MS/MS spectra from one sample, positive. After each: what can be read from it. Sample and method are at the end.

MsmsSpectrum(spectrum="F1", z="1+", precursor_mz=173.0810, mz=[127.0754, 109.0649, 85.0649, 81.0701, 155.0703, 95.0604, 137.0598, 99.0805, 95.0493, 173.0821, 113.0597, 91.0543, 99.0441, 79.0544, 105.0699, 150.0142, 97.0648, 115.0754, 123.0441], intensity=[100, 43, 34, 29, 24, 15, 11, 10, 8, 8, 8, 7, 6, 6, 5, 4, 3, 3, 3], ann=["C7H11O2+ (CH2O2 lost)", "C7H9O+ (CH2O2 + H2O lost)", "C5H9O+ (C3H4O3 lost)", "C6H9+ (C2H4O4 lost)", "C8H11O3+ (H2O lost)", "", "C8H9O2+ (2 H2O lost)", "C6H11O+ (C2H2O3 lost)", "C6H7O+ (C2H6O3 lost)", "precursor", "C6H9O2+ (C2H4O2 lost)", "C7H7+ (CH6O4 lost)", "C5H7O2+ (C3H6O2 lost)", "C6H7+ (C2H6O4 lost)", "", "", "", "", ""])
Call: C8H13O4+; most likely C8H12O4 as [M+H]+. No structure assigned. Estimated probability 0.84. Elutes at 3.1 min.

MsmsSpectrum(spectrum="F2", z="1+", precursor_mz=218.1178, mz=[218.1176, 118.0652, 144.0809, 183.1019, 173.1174, 165.0913, 109.1013, 200.1070, 160.1120, 95.0855, 200.0701, 162.0913, 155.1067, 123.0805, 137.0962, 99.0441, 172.1334, 81.0701, 119.0855, 147.1170, 158.0966, 186.0914, 200.1648, 85.0649, 91.0542, 105.0700, 165.1275, 176.0693, 111.0442, 169.0855, 200.1440, 109.0648, 172.0755], intensity=[100, 17, 14, 3, 2, 2, 2, 2, 2, 1, 1, 1, 1, 1, 1, 1, 1, 1, 1, 1, 1, 1, 1, 1, 1, 1, 1, 1, 1, 1, 1, 1, 1], ann=["precursor", "C8H8N+ (C5H8O2 lost)", "C10H10N+ (C3H6O2 lost)", "", "", "C10H13O2+ (C3H3N lost)", "C8H13+ (C5H3NO2 lost)", "C13H14NO+ (H2O lost)", "C11H14N+ (C2H2O2 lost)", "C7H11+ (C6H5NO2 lost)", "", "C10H12NO+ (C3H4O lost)", "", "", "C9H13O+ (C4H3NO lost)", "C5H7O2+ (C8H9N lost)", "", "C6H9+ (C7H7NO2 lost)", "C9H11+ (C4H5NO2 lost)", "C11H15+ (C2HNO2 lost)", "C11H12N+ (C2H4O2 lost)", "C12H12NO+ (CH4O lost)", "", "", "", "", "", "", "", "", "", "", ""])
Call: Composition C13H16NO2+; not identified further. Estimated probability 1.00. Elutes at 3.6 min.

MsmsSpectrum(spectrum="F3", z="1+", precursor_mz=197.0809, mz=[151.0755, 109.0649, 137.0598, 197.0814, 123.0805, 179.1542, 133.0649, 179.0703, 105.0700, 95.0492, 81.0701, 95.0856, 93.0699, 121.0648, 179.1069, 137.0962, 99.0441, 107.0855, 111.0441, 155.0704, 79.0544, 91.0543, 135.0806, 165.0547, 123.0441, 161.0961, 119.0856, 169.0857, 133.1012, 83.0493, 127.0755, 161.0598, 85.0285, 139.0753, 169.1339, 97.0648], intensity=[100, 69, 67, 48, 46, 44, 41, 41, 39, 39, 32, 24, 21, 20, 20, 19, 18, 18, 16, 15, 15, 14, 14, 14, 14, 14, 13, 13, 13, 13, 13, 11, 11, 11, 10, 10], ann=["C9H11O2+ (CH2O2 lost)", "C7H9O+ (C3H4O3 lost)", "C8H9O2+ (C2H4O2 lost)", "precursor", "", "", "C9H9O+ (CH2O2 + H2O lost)", "C10H11O3+ (H2O lost)", "C8H9+ (C2H4O4 lost)", "C6H7O+ (C4H6O3 lost)", "C6H9+ (C4H4O4 lost)", "C7H11+ (C3H2O4 lost)", "C7H9+ (C3H4O4 lost)", "C8H9O+ (C2H4O3 lost)", "", "", "C5H7O2+ (C5H6O2 lost)", "C8H11+ (C2H2O4 lost)", "C6H7O2+ (C4H6O2 lost)", "C8H11O3+ (C2H2O lost)", "C6H7+ (C4H6O4 lost)", "C7H7+ (C3H6O4 lost)", "C9H11O+ (CH2O3 lost)", "C9H9O3+ (CH4O lost)", "C7H7O2+ (C3H6O2 lost)", "", "C9H11+ (CH2O4 lost)", "C9H13O3+ (CO lost)", "", "C5H7O+ (C5H6O3 lost)", "C7H11O2+ (C3H2O2 lost)", "C10H9O2+ (2 H2O lost)", "C4H5O2+ (C6H8O2 lost)", "C8H11O2+ (C2H2O2 lost)", "", "C6H9O+ (C4H4O3 lost)"])
Call: Composition C10H13O4+; not identified further. Estimated probability 1.00. Elutes at 3.3 min.

MsmsSpectrum(spectrum="F4", z="1+", precursor_mz=199.0966, mz=[135.0803, 107.0854, 153.0909, 181.0859, 111.0804, 93.0698, 163.0753, 121.0647, 139.0751, 171.1014, 95.0491, 85.0284, 125.0960, 113.0232], intensity=[100, 15, 13, 12, 8, 7, 7, 7, 5, 5, 4, 4, 4, 3], ann=["C9H11O+ (CH2O2 + H2O lost)", "C8H11+ (C2H4O4 lost)", "C9H13O2+ (CH2O2 lost)", "C10H13O3+ (H2O lost)", "C7H11O+ (C3H4O3 lost)", "C7H9+ (C3H6O4 lost)", "C10H11O2+ (2 H2O lost)", "C8H9O+ (C2H6O3 lost)", "C8H11O2+ (C2H4O2 lost)", "", "C6H7O+ (C4H8O3 lost)", "C4H5O2+ (C6H10O2 lost)", "C8H13O+ (C2H2O3 lost)", ""])
Call: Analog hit: Hydroxyphenyllactic acid | O=C(O)C(O)Cc1ccc(O)cc1 | [M+H]+ | delta +16.0313 | +CH4. 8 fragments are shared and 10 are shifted. So [M+H]+ of C10H14O4. Treat the relationship as a lead only. Elutes at 3.8 min.

MsmsSpectrum(spectrum="F5", z="1+", precursor_mz=187.0966, mz=[151.0754, 111.0441, 123.0805, 105.0699, 169.0860, 133.0648, 81.0701, 127.0754, 95.0856, 125.0961, 109.0649, 141.0910, 123.0442, 187.0960, 107.0855, 170.1176, 141.0547, 99.0441, 95.0492, 79.0544, 99.0805, 113.0597, 83.0493, 127.0390], intensity=[100, 90, 42, 26, 20, 17, 17, 16, 14, 12, 10, 9, 9, 8, 7, 6, 6, 6, 6, 4, 4, 3, 3, 3], ann=["C9H11O2+ (2 H2O lost)", "C6H7O2+ (C3H8O2 lost)", "", "C8H9+ (CH6O4 lost)", "C9H13O3+ (H2O lost)", "C9H9O+ (3 H2O lost)", "C6H9+ (C3H6O4 lost)", "C7H11O2+ (C2H4O2 lost)", "C7H11+ (C2H4O4 lost)", "C8H13O+ (CH2O3 lost)", "C7H9O+ (C2H6O3 lost)", "C8H13O2+ (CH2O2 lost)", "C7H7O2+ (C2H8O2 lost)", "precursor", "C8H11+ (CH4O4 lost)", "", "C7H9O3+ (C2H6O lost)", "C5H7O2+ (C4H8O2 lost)", "C6H7O+ (C3H8O3 lost)", "", "", "", "", ""])
Call: Composition C9H15O4+; not identified further. Estimated probability 1.00. Elutes at 2.9 min.

MsmsSpectrum(spectrum="F6", z="1+", precursor_mz=215.0916, mz=[169.0860, 155.0704, 151.0755, 137.0598, 109.0649, 197.0809, 179.0704, 99.0441, 123.0805, 95.0492, 81.0701, 215.0897, 123.0442, 97.0648, 95.0856, 107.0856, 105.0699, 141.0547, 127.0754, 93.0700, 113.0597, 165.0548, 133.0650, 111.0805, 111.0441, 79.0544, 91.0543, 141.0911, 85.0286, 83.0493, 121.0649, 101.0235, 85.0649, 135.0805, 115.0390, 125.0598], intensity=[100, 88, 84, 55, 52, 49, 46, 35, 32, 26, 25, 22, 19, 16, 16, 14, 14, 13, 13, 13, 12, 12, 11, 11, 10, 10, 10, 9, 9, 8, 7, 7, 7, 6, 6, 6], ann=["C9H13O3+ (CH2O2 lost)", "C8H11O3+ (C2H4O2 lost)", "C9H11O2+ (CH2O2 + H2O lost)", "C8H9O2+ (C2H6O3 lost)", "C7H9O+ (C3H6O4 lost)", "C10H13O4+ (H2O lost)", "C10H11O3+ (2 H2O lost)", "C5H7O2+ (C5H8O3 lost)", "", "C6H7O+ (C4H8O4 lost)", "C6H9+ (C4H6O5 lost)", "precursor", "C7H7O2+ (C3H8O3 lost)", "C6H9O+ (C4H6O4 lost)", "C7H11+ (C3H4O5 lost)", "C8H11+ (C2H4O5 lost)", "C8H9+ (C2H6O5 lost)", "C7H9O3+ (C3H6O2 lost)", "C7H11O2+ (C3H4O3 lost)", "C7H9+ (C3H6O5 lost)", "C6H9O2+ (C4H6O3 lost)", "C9H9O3+ (CH6O2 lost)", "C9H9O+ (CH6O4 lost)", "C7H11O+ (C3H4O4 lost)", "C6H7O2+ (C4H8O3 lost)", "C6H7+ (C4H8O5 lost)", "C7H7+ (C3H8O5 lost)", "C8H13O2+ (C2H2O3 lost)", "C4H5O2+ (C6H10O3 lost)", "C5H7O+ (C5H8O4 lost)", "C8H9O+ (C2H6O4 lost)", "C4H5O3+ (C6H10O2 lost)", "C5H9O+ (C5H6O4 lost)", "C9H11O+ (CH4O4 lost)", "C5H7O3+ (C5H8O2 lost)", "C7H9O2+ (C3H6O3 lost)"])
Call: C10H15O5+; most likely C10H14O5 as [M+H]+. No structure assigned. Estimated probability 0.90. Elutes at 3.0 min.

MsmsSpectrum(spectrum="F7", z="1+", precursor_mz=173.0809, mz=[127.0753, 109.0648, 81.0700, 137.0597, 85.0649, 155.0703, 173.0841, 111.0440, 95.0491, 113.0597, 99.0440, 79.0544, 95.0855, 150.0142, 99.0804, 93.0699], intensity=[100, 54, 32, 30, 27, 22, 15, 8, 7, 6, 5, 5, 4, 3, 3, 3], ann=["C7H11O2+ (CH2O2 lost)", "C7H9O+ (CH2O2 + H2O lost)", "C6H9+ (C2H4O4 lost)", "C8H9O2+ (2 H2O lost)", "C5H9O+ (C3H4O3 lost)", "C8H11O3+ (H2O lost)", "", "C6H7O2+ (C2H6O2 lost)", "C6H7O+ (C2H6O3 lost)", "C6H9O2+ (C2H4O2 lost)", "C5H7O2+ (C3H6O2 lost)", "C6H7+ (C2H6O4 lost)", "", "", "", ""])
Call: Composition C8H13O4+; not identified further. Estimated probability 1.00. Elutes at 2.8 min.

MsmsSpectrum(spectrum="F8", z="1+", precursor_mz=183.0653, mz=[95.0855, 123.0804, 109.0648, 137.0961, 165.0910, 119.0856, 109.1012, 137.0598, 81.0700, 95.0492, 183.0652, 93.0699, 147.0804, 125.0597, 91.0542, 105.0699, 123.0441, 99.0441, 79.0544, 165.0546, 165.1385, 155.0703, 113.9637, 97.0648, 121.1012, 141.0546, 85.0649, 107.0491, 85.0285, 138.0548, 113.0596, 107.0855, 127.0753, 83.0493, 121.0648, 141.0911], intensity=[100, 84, 79, 77, 60, 56, 54, 45, 42, 39, 35, 30, 18, 15, 13, 13, 13, 11, 10, 9, 8, 7, 7, 6, 6, 6, 5, 4, 4, 4, 4, 4, 4, 4, 4, 4], ann=["C7H11+ (C2O4 lost)", "", "C7H9O+ (C2H2O3 lost)", "", "", "", "", "C8H9O2+ (CH2O2 lost)", "C6H9+ (C3H2O4 lost)", "C6H7O+ (C3H4O3 lost)", "precursor", "C7H9+ (C2H2O4 lost)", "", "C7H9O2+ (C2H2O2 lost)", "C7H7+ (C2H4O4 lost)", "C8H9+ (CH2O4 lost)", "C7H7O2+ (C2H4O2 lost)", "C5H7O2+ (C4H4O2 lost)", "C6H7+ (C3H4O4 lost)", "C9H9O3+ (H2O lost)", "", "C8H11O3+ (CO lost)", "", "C6H9O+ (C3H2O3 lost)", "", "C7H9O3+ (C2H2O lost)", "C5H9O+ (C4H2O3 lost)", "C7H7O+ (C2H4O3 lost)", "C4H5O2+ (C5H6O2 lost)", "", "C6H9O2+ (C3H2O2 lost)", "", "", "", "", ""])
Call: C9H11O4+; most likely C9H10O4 as [M+H]+. No structure assigned. Estimated probability 0.74. Elutes at 2.8 min.

MsmsSpectrum(spectrum="F9", z="1+", precursor_mz=199.1442, mz=[115.0866, 153.0910, 98.0601, 135.0804, 95.0492, 139.0753, 93.0699, 181.0860, 199.1447, 121.0648, 107.0855, 163.0754, 111.0805, 81.0337, 85.0649, 109.0648, 97.0648, 99.0441, 181.1341, 125.0598, 125.0961, 79.0544, 111.0441, 153.0550, 83.0493, 81.0701, 91.0542, 123.0804, 149.0598, 139.0390, 117.0698, 182.1176, 167.0702, 95.0855, 107.0491, 85.0285], intensity=[100, 32, 27, 25, 24, 23, 21, 20, 17, 17, 14, 14, 13, 11, 11, 10, 9, 8, 8, 8, 7, 6, 6, 5, 5, 5, 5, 5, 5, 5, 4, 4, 4, 3, 3, 3], ann=["C5H11N2O+ (C5H8O lost)", "C9H13O2+ (CH6N2 lost)", "C5H8NO+ (C5H11NO lost)", "C9H11O+ (CH8N2O lost)", "C6H7O+ (C4H12N2O lost)", "C8H11O2+ (C2H8N2 lost)", "C7H9+ (C3H10N2O2 lost)", "", "precursor", "C8H9O+ (C2H10N2O lost)", "C8H11+ (C2H8N2O2 lost)", "", "C7H11O+ (C3H8N2O lost)", "C5H5O+ (C5H14N2O lost)", "C5H9O+ (C5H10N2O lost)", "C7H9O+ (C3H10N2O lost)", "C6H9O+ (C4H10N2O lost)", "C5H7O2+ (C5H12N2 lost)", "C10H17N2O+ (H2O lost)", "C7H9O2+ (C3H10N2 lost)", "C8H13O+ (C2H6N2O lost)", "C6H7+ (C4H12N2O2 lost)", "C6H7O2+ (C4H12N2 lost)", "", "C5H7O+ (C5H12N2O lost)", "C6H9+ (C4H10N2O2 lost)", "C7H7+ (C3H12N2O2 lost)", "", "", "", "C9H9+ (CH10N2O2 lost)", "C10H16NO2+ (NH3 lost)", "", "", "", ""])
Call: Composition C10H19N2O2+; not identified further. Estimated probability 0.99. Elutes at 3.2 min.

MsmsSpectrum(spectrum="F10", z="1+", precursor_mz=173.1174, mz=[97.0648, 141.0909, 95.0855, 81.0700, 123.0804, 95.0603, 127.0753, 85.0648, 155.1261, 113.0596, 95.0493, 123.0440, 91.0542, 109.0648, 137.0961, 155.0703, 155.1071, 127.0946, 79.0544, 141.0547, 105.0698, 109.1011, 99.0804, 111.0804, 150.0142, 99.0440, 137.0598], intensity=[100, 82, 29, 23, 21, 20, 19, 17, 15, 13, 9, 9, 7, 7, 6, 6, 5, 5, 4, 4, 3, 3, 3, 3, 3, 3, 3], ann=["C6H9O+ (C3H8O2 lost)", "C8H13O2+ (CH4O lost)", "C7H11+ (C2H6O3 lost)", "C6H9+ (C3H8O3 lost)", "", "", "C7H11O2+ (C2H6O lost)", "C5H9O+ (C4H8O2 lost)", "", "C6H9O2+ (C3H8O lost)", "C6H7O+ (C3H10O2 lost)", "", "C7H7+ (C2H10O3 lost)", "C7H9O+ (C2H8O2 lost)", "C9H13O+ (2 H2O lost)", "", "C9H15O2+ (H2O lost)", "", "C6H7+ (C3H10O3 lost)", "", "", "", "", "", "", "", ""])
Call: Composition C9H17O3+; not identified further. Estimated probability 1.00. Elutes at 3.5 min.

MsmsSpectrum(spectrum="F11", z="1+", precursor_mz=272.1858, mz=[272.1868, 149.0963, 123.1169, 81.0701, 212.1646, 140.1434, 84.0810, 115.0391, 237.1122, 219.1017, 209.1172, 99.0442, 121.0651, 237.0759, 172.1333, 95.0492, 255.1235, 177.0548, 107.0492, 254.1180, 254.1749, 177.0909, 191.1068, 167.1069, 95.0857, 255.0873, 121.1012, 96.0445, 127.0757, 93.0699, 133.0498, 131.0857, 123.0807, 191.0708, 115.0755, 166.0845], intensity=[100, 26, 24, 9, 9, 8, 6, 6, 6, 3, 3, 3, 3, 3, 3, 3, 3, 3, 3, 3, 3, 3, 3, 3, 2, 2, 2, 2, 2, 2, 2, 2, 2, 2, 2, 2], ann=["precursor", "C10H13O+ (C4H13NO3 lost)", "C9H15+ (C5H11NO4 lost)", "C6H9+ (C8H17NO4 lost)", "C12H22NO2+ (C2H4O2 lost)", "C9H18N+ (C5H8O4 lost)", "C5H10N+ (C9H16O4 lost)", "C5H7O3+ (C9H19NO lost)", "", "", "C12H17O3+ (C2H9NO lost)", "C5H7O2+ (C9H19NO2 lost)", "C8H9O+ (C6H17NO3 lost)", "", "C9H18NO2+ (C5H8O2 lost)", "C6H7O+ (C8H19NO3 lost)", "", "", "C7H7O+ (C7H19NO3 lost)", "", "C14H24NO3+ (H2O lost)", "C11H13O2+ (C3H13NO2 lost)", "C12H15O2+ (C2H11NO2 lost)", "C10H15O2+ (C4H11NO2 lost)", "C7H11+ (C7H15NO4 lost)", "", "", "C5H6NO+ (C9H20O3 lost)", "C7H11O2+ (C7H15NO2 lost)", "C7H9+ (C7H17NO4 lost)", "C5H9O4+ (C9H17N lost)", "C10H11+ (C4H15NO4 lost)", "", "", "C6H11O2+ (C8H15NO2 lost)", ""])
Call: C14H26NO4+; most likely C14H25NO4 as [M+H]+. No structure assigned. Estimated probability 0.84. Elutes at 3.6 min.
Ranked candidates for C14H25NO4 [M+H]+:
CC1(C)CC(OC(=O)CCCC(=O)O)CC(C)(C)N1: 40%
COC(=O)CCC(=O)OC1CC(C)(C)NC(C)(C)C1: 3%
none of these: 57%

MsmsSpectrum(spectrum="F12", z="1+", precursor_mz=217.1073, mz=[135.0805, 181.0860, 153.0911, 199.0967, 139.0754, 107.0856, 111.0805, 93.0700, 171.1020, 121.0649, 163.0755, 175.1061, 111.0441, 97.0648], intensity=[100, 24, 16, 16, 9, 9, 9, 9, 8, 7, 6, 5, 5, 4], ann=["C9H11O+ (CH6O4 lost)", "C10H13O3+ (2 H2O lost)", "C9H13O2+ (CH2O2 + H2O lost)", "C10H15O4+ (H2O lost)", "C8H11O2+ (C2H6O3 lost)", "C8H11+ (C2H6O5 lost)", "C7H11O+ (C3H6O4 lost)", "C7H9+ (C3H8O5 lost)", "C9H15O3+ (CH2O2 lost)", "C8H9O+ (C2H8O4 lost)", "C10H11O2+ (3 H2O lost)", "", "C6H7O2+ (C4H10O3 lost)", ""])
Call: C10H17O5+; most likely C10H16O5 as [M+H]+. No structure assigned. Estimated probability 0.97. Elutes at 3.8 min.

MsmsSpectrum(spectrum="F13", z="1+", precursor_mz=202.0862, mz=[202.0863, 187.0629, 96.0445, 107.0492, 170.0814, 139.0755, 96.0889, 185.0811, 142.0862, 144.0809, 156.0739, 95.0857, 159.0679, 184.0973, 167.0704, 166.0964, 138.0998, 120.0889, 138.0441, 125.0599, 158.0964, 110.1045, 95.0493, 126.0550, 124.0839, 141.0548, 81.0701, 138.0630, 97.0649, 142.0584, 82.0735, 93.0700, 184.0676, 156.1009, 160.0757, 123.0807], intensity=[100, 22, 15, 9, 5, 3, 3, 3, 3, 2, 2, 2, 2, 2, 2, 2, 1, 1, 1, 1, 1, 1, 1, 1, 1, 1, 1, 1, 1, 1, 1, 1, 1, 1, 1, 1], ann=["precursor", "C11H9NO2+•", "C5H6NO+ (C7H6O lost)", "C7H7O+ (C5H5NO lost)", "", "", "", "", "", "C10H10N+ (C2H2O2 lost)", "", "", "", "", "", "", "", "", "", "C7H9O2+ (C5H3N lost)", "C11H12N+ (CO2 lost)", "", "C6H7O+ (C6H5NO lost)", "C6H8NO2+ (C6H4 lost)", "", "", "C6H9+ (C6H3NO2 lost)", "", "C6H9O+ (C6H3NO lost)", "", "", "", "", "", "", ""])
Call: Composition C12H12NO2+; not identified further. Estimated probability 0.93. Elutes at 2.8 min.

MsmsSpectrum(spectrum="F14", z="1+", precursor_mz=169.0496, mz=[109.0648, 141.0546, 81.0700, 123.0804, 169.0497, 151.0754, 95.0855, 109.0284, 141.0909, 99.0804, 127.0753, 111.0440, 105.0699, 126.0311, 99.0441, 95.0491, 79.0544, 133.0648, 81.0337, 107.0855, 93.0699, 97.0648, 123.0443, 83.0492, 85.0285, 111.0077, 154.0260, 98.0600, 85.0649, 91.0542, 151.0283, 151.0393, 111.0803, 127.0390, 125.0596], intensity=[100, 95, 65, 63, 58, 54, 47, 39, 39, 37, 32, 31, 24, 20, 16, 16, 13, 12, 11, 8, 6, 6, 6, 6, 5, 5, 5, 5, 5, 4, 4, 4, 4, 4, 3], ann=["", "C7H9O3+ (CO lost)", "C6H9+ (C2O4 lost)", "", "precursor", "", "", "C6H5O2+ (C2H4O2 lost)", "", "", "", "C6H7O2+ (C2H2O2 lost)", "", "C6H6O3+•", "C5H7O2+ (C3H2O2 lost)", "C6H7O+ (C2H2O3 lost)", "C6H7+ (C2H2O4 lost)", "", "C5H5O+ (C3H4O3 lost)", "", "", "C6H9O+ (C2O3 lost)", "C7H7O2+ (CH2O2 lost)", "C5H7O+ (C3H2O3 lost)", "C4H5O2+ (C4H4O2 lost)", "C5H3O3+ (C3H6O lost)", "", "", "C5H9O+ (C3O3 lost)", "C7H7+ (CH2O4 lost)", "", "C8H7O3+ (H2O lost)", "", "", ""])
Call: C8H9O4+; most likely C8H8O4 as [M+H]+. No structure assigned. Estimated probability 0.94. Elutes at 3.3 min.
Ranked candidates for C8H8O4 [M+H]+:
2,6-Dimethoxyquinone, COC1=CC(=O)C=C(OC)C1=O: 18%
2,5-Dimethoxy-1,4-benzoquinone, COC1=CC(=O)C(OC)=CC1=O: 14%
4,5-dimethoxycyclohexa-3,5-diene-1,2-dione, COC1=CC(=O)C(=O)C=C1OC: 5%
3,5-dimethoxycyclohexa-3,5-diene-1,2-dione, COC1=CC(=O)C(=O)C(OC)=C1: 4%
none of these: 59%

MsmsSpectrum(spectrum="F15", z="1+", precursor_mz=191.1278, mz=[141.0910, 97.0649, 123.0805, 95.0856, 81.0701], intensity=[100, 80, 19, 16, 12], ann=["C8H13O2+ (CH6O2 lost)", "C6H9O+ (C3H10O3 lost)", "", "C7H11+ (C2H8O4 lost)", "C6H9+ (C3H10O4 lost)"])
Call: C9H19O4+; most likely C9H18O4 as [M+H]+. No structure assigned. Estimated probability 0.94. Elutes at 3.5 min.
Ranked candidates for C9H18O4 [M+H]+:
2-(methoxymethyl)-4,6-dimethyloxane-3,5-diol, COCC1OC(C)C(O)C(C)C1O: 4%
methyl (6S)-6,8-dihydroxyoctanoate, COC(=O)CCCCC(O)CCO: 4%
2-(methoxymethyl)-5,6-dimethyloxane-3,4-diol, COCC1OC(C)C(C)C(O)C1O: 4%
none of these: 88%

MsmsSpectrum(spectrum="F16", z="1+", precursor_mz=164.1435, mz=[91.0542, 164.1434, 119.0855], intensity=[100, 78, 56], ann=["C7H7+ (C4H11N lost)", "precursor", "C9H11+ (C2H7N lost)"])
Call: Composition C11H18N+; not identified further. Likely class: Benzene and substituted derivatives. Estimated probability 1.00. Elutes at 3.5 min.

MsmsSpectrum(spectrum="F17", z="1+", precursor_mz=196.1697, mz=[196.1696, 138.1278, 114.0914, 148.1121, 83.0856, 178.0861, 168.1132, 155.0704, 97.0649, 178.1221, 178.0492, 95.0856, 137.0598, 109.0649, 164.0704, 103.0753, 96.0808, 113.9638, 150.0907, 136.0756], intensity=[100, 53, 21, 10, 6, 5, 4, 4, 3, 3, 2, 2, 2, 2, 2, 2, 2, 2, 2, 2], ann=["precursor", "C9H16N+ (C3H6O lost)", "C6H12NO+ (C6H10 lost)", "C10H14N+ (C2H8O lost)", "C6H11+ (C6H11NO lost)", "", "", "", "C6H9O+ (C6H13N lost)", "", "", "C7H11+ (C5H11NO lost)", "", "C7H9O+ (C5H13N lost)", "", "", "", "", "", ""])
Call: Composition C12H22NO+; not identified further. Estimated probability 0.98. Elutes at 2.7 min.

MsmsSpectrum(spectrum="F18", z="1+", precursor_mz=206.0814, mz=[206.0813, 191.0578, 173.0473, 188.1065, 145.0523, 146.0965, 117.0573, 190.0500, 174.0912, 111.0442, 143.0703, 188.0695, 173.0154, 191.0222, 160.1119, 178.0494], intensity=[100, 26, 25, 3, 3, 2, 2, 2, 1, 1, 1, 1, 1, 1, 1, 1], ann=["precursor", "C10H9NO3+•", "C10H7NO2+•", "", "C9H7NO+•", "", "", "C10H8NO3+ (CH4 lost)", "", "C6H7O2+ (C5H5NO lost)", "", "", "", "", "", ""])
Call: C11H12NO3+; most likely C11H11NO3 as [M+H]+. No structure assigned. Estimated probability 0.97. Elutes at 2.7 min.

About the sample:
Source given for the study: environmental samples
Mass spectrometer: Q Exactive
Preparation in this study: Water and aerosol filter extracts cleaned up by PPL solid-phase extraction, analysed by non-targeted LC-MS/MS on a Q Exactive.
Sample metadata: material: aerosol filter extract
Dataset: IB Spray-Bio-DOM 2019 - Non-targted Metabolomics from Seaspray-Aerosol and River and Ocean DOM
